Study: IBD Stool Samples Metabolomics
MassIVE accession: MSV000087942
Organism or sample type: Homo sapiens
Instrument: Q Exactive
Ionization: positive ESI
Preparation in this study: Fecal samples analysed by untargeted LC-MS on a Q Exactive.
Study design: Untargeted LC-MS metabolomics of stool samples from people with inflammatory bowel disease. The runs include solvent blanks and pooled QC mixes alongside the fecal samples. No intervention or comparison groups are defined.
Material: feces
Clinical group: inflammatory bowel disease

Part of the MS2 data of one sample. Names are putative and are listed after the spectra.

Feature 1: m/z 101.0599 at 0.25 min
TOP (70-100%): [55.0548 [C4H7+ (CH2O2 lost)]; 56.0500]
HIGH (30-70%): [101.0599 [C5H9O2+ (precursor)]; 59.0496 [C3H7O+ (C2H2O lost)]]
MID (10-30%): [84.0445; 83.0493 [C5H7O+ (H2O lost)]; 72.0811]
LOW (0-10%): [84.0809; 56.9653; 74.0967]
Feature 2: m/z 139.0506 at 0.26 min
TOP (70-100%): [139.0506 [C6H7N2O2+ (precursor)]]
HIGH (30-70%): [121.0399 [C6H5N2O+ (H2O lost)]]
MID (10-30%): [123.0555; 95.0605 [C5H7N2+ (CO2 lost)]]
LOW (0-10%): [93.0449 [C5H5N2+ (CH2O2 lost)]; 81.0449; 122.0433; 97.0398 [C4H5N2O+ (C2H2O lost)]; 108.0446; 96.0446]
Feature 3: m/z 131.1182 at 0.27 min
TOP (70-100%): [86.0966 [C5H12N+ (CH3NO lost)]; 114.0916 [C6H12NO+ (NH3 lost)]]
HIGH (30-70%): [72.0811 [C4H10N+ (C2H5NO lost)]]
MID (10-30%): [84.0810 [C5H10N+ (CH5NO lost)]; 131.1183 [C6H15N2O+ (precursor)]]
LOW (0-10%): [87.0264; 70.0655 [C4H8N+ (C2H7NO lost)]; 69.0703 [C5H9+ (CH6N2O lost)]; 72.0447 [C3H6NO+ (C3H9N lost)]; 115.0949]
Feature 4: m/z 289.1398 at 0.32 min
TOP (70-100%): [289.1396 [C12H21N2O6+ (precursor)]]
MID (10-30%): [271.1291 [C12H19N2O5+ (H2O lost)]; 217.0974 [C12H13N2O2+ (H8O4 lost)]; 175.0870 [C10H11N2O+]; 70.0655 [C4H8N+]]
LOW (0-10%): [235.1080 [C12H15N2O3+ (3 H2O lost)]; 253.1186 [C12H17N2O4+ (2 H2O lost)]; 72.0811 [C4H10N+]; 189.1028 [C11H13N2O+]; 143.1183 [C7H15N2O+]]
Feature 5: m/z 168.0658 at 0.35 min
TOP (70-100%): [168.0658 [C8H10NO3+ (precursor)]]
HIGH (30-70%): [150.0553 [C8H8NO2+ (H2O lost)]]
MID (10-30%): [153.0423 [C7H7NO3+•]]
LOW (0-10%): [151.0585; 135.0318; 84.9599; 154.0454; 152.0708; 126.0553 [C6H8NO2+ (C2H2O lost)]; 122.0602]
Feature 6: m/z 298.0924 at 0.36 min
TOP (70-100%): [298.0924 [C13H16NO7+ (precursor)]]
HIGH (30-70%): [166.0502 [C8H8NO3+]; 137.0463; 280.0818 [C13H14NO6+ (H2O lost)]; 208.0609 [C10H10NO4+ (C3H6O3 lost)]]
MID (10-30%): [178.0503 [C9H8NO3+]; 160.0395 [C9H6NO2+]; 262.0712 [C13H12NO5+ (2 H2O lost)]; 190.0504 [C10H8NO3+]; 188.0348 [C10H6NO3+]]
Feature 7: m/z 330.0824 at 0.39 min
TOP (70-100%): [232.0608 [C12H10NO4+ (CH6O5 lost)]]
HIGH (30-70%): [312.0719 [C13H14NO8+ (H2O lost)]; 294.0610 [C13H12NO7+ (2 H2O lost)]; 214.0504 [C12H8NO3+]]
MID (10-30%): [330.0823 [C13H16NO9+ (precursor)]; 178.0504 [C9H8NO3+]; 206.0454 [C10H8NO4+]; 276.0505 [C13H10NO6+ (3 H2O lost)]; 160.0397 [C9H6NO2+]; 188.0347 [C10H6NO3+]]
Feature 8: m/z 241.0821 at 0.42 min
TOP (70-100%): [241.0820 [C10H13N2O5+ (precursor)]]
HIGH (30-70%): [223.0714 [C10H11N2O4+ (H2O lost)]; 205.0613 [C10H9N2O3+ (2 H2O lost)]; 209.0562 [C9H9N2O4+ (CH4O lost)]]
MID (10-30%): [191.0456 [C9H7N2O3+ (CH6O2 lost)]; 60.0449 [C2H6NO+]; 164.0345 [C8H6NO3+ (C2H7NO2 lost)]; 196.0614 [C9H10NO4+ (CH3NO lost)]]
LOW (0-10%): [179.0819 [C9H11N2O2+ (CH2O3 lost)]; 147.0555 [C8H7N2O+ (C2H6O4 lost)]]

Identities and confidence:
1 (101.0599): C5H9O2+; most likely C5H8O2 as [M+H]+. No structure assigned. Estimated probability 0.98.
Possible structures for C5H8O2 [M+H]+ (probability): 5-valerolactone, O=C1CCCCO1 (0.24); 4-pentenoic acid, C=CCCC(=O)O (0.05); Gamma-Valerolactone, CC1CCC(=O)O1 (0.05); Glutaraldehyde, O=CCCCC=O (0.03); other (0.63)
2 (139.0506): [M+H]+ of C6H6N2O2. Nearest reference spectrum Urocanic acid, O=C(O)C=Cc1c[nH]cn1; the fit is partial, so an isomer is as likely.
3 (131.1182): The ion is C6H15N2O+.
Possible structures for C6H14N2O [M+H]+ (probability): N-acetylputrescine, CC(=O)NCCCCN (0.18); N-(5-aminopentyl)formamide, NCCCCCNC=O (0.04); other (0.78)
4 (289.1398): C12H21N2O6+; most likely C12H20N2O6 as [M+H]+. No structure assigned.
Possible structures for C12H20N2O6 [M+H]+ (probability): 4-[6-(2,3,4-trihydroxybutyl)pyrazin-2-yl]butane-1,2,3-triol, OCC(O)C(O)Cc1cncc(CC(O)C(O)CO)n1 (0.09); 4-[5-(2,3,4-trihydroxybutyl)pyrazin-2-yl]butane-1,2,3-triol, OCC(O)C(O)Cc1cnc(CC(O)C(O)CO)cn1 (in silico) (0.08); 1-[5-(3,4-dihydroxybutyl)pyrazin-2-yl]butane-1,2,3,4-tetrol, OCC(O)CCc1cnc(C(O)C(O)C(O)CO)cn1 (0.04); other (0.79)
5 (168.0658): C8H10NO3+; most likely C8H9NO3 as [M+H]+. No structure assigned. Estimated probability 0.86.
Possible structures for C8H9NO3 [M+H]+ (probability): 4-hydroxy-3-(methylamino)benzoic acid, CNc1cc(C(=O)O)ccc1O (0.15); other (0.85)
6 (298.0924): The ion is C13H16NO7+. Estimated probability 1.00.
Possible structures for C13H17NO8 [M+H-H2O]+ (probability): O=C(O)c1ccc(O)c(NCC(=O)C(O)C(O)C(O)CO)c1 (in silico) (0.06); O=C(O)c1cc(NC2OC(CO)C(O)C(O)C2O)ccc1O (0.04); O=C(O)c1cccc(O)c1NCC(=O)C(O)C(O)C(O)CO (in silico) (0.03); other (0.87)
7 (330.0824): The ion is C13H16NO9+.
8 (241.0821): C10H13N2O5+; most likely C10H12N2O5 as [M+H]+. No structure assigned. Estimated probability 0.82.
